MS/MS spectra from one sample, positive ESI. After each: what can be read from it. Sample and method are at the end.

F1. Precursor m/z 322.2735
strong (>30%): 263.237 [C18H31O+ (loss of C2H5NO)] 245.226 [C18H29+ (loss of C2H7NO2)] 133.101 [C10H13+] 111.117 [C8H15+] 109.101 [C8H13+] 97.101 [C7H13+] 95.086 [C7H11+] 83.086 [C6H11+] 81.070 [C6H9+] 69.070 [C5H9+]
Interpretation: Composition C20H36NO2+; not identified further. RT = 391 s

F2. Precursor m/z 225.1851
strong (>30%): 207.175 [C14H23O+ (loss of H2O)] 189.164 [C14H21+ (loss of 2 H2O)] 133.101 109.101 [C8H13+] 97.101 [C7H13+] 95.086 [C7H11+] 83.086 [C6H11+] 81.070 [C6H9+] 69.070 [C5H9+] 55.055 [C4H7+]
Interpretation: Composition C14H25O2+; not identified further. RT = 391 s

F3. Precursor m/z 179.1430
strong (>30%): 179.143 [C12H19O+ precursor] 161.133 [C12H17+ (loss of H2O)] 119.086 [C9H11+ (loss of C3H8O)] 95.086 [C7H11+ (loss of C5H8O)] 81.070 [C6H9+ (loss of C6H10O)] 67.055 [C5H7+] 56.965
medium (5-30%): 135.117 [C10H15+ (loss of C2H4O)] 133.101 [C10H13+ (loss of C2H6O)] 97.992
Interpretation: Composition C12H19O+; not identified further. RT = 391 s

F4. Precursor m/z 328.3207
strong (>30%): 310.310 [C20H40NO+ (loss of H2O)]
medium (5-30%): 311.313 292.299 [C20H38N+ (loss of 2 H2O)] 280.299 [C19H38N+ (loss of CH4O2)] 95.086 [C7H11+] 93.070 [C7H9+] 81.070 [C6H9+] 69.070 [C5H9+] 67.055 [C5H7+] 56.050 [C3H6N+]
Interpretation: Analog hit: SPB 17:1;O2 | [M+H]+ | delta +42.0470 | +C3H6. 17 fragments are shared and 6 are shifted. Ion C20H42NO2+, neutral C20H41NO2. Reads as C3H6 more (longer chain). Treat the relationship as a lead only. RT = 392 s

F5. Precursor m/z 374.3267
strong (>30%): 311.258 [C19H35O3+ (loss of C2H9NO)] 279.231 [C18H31O2+ (loss of C3H13NO2)] 149.096 [C10H13O+]
medium (5-30%): 151.076 [C9H11O2+] 150.099 121.101 [C9H13+] 109.102 [C8H13+] 90.977 81.070 [C6H9+] 69.070 [C5H9+]
Interpretation: Tentative composition C21H44NO4+. RT = 395 s
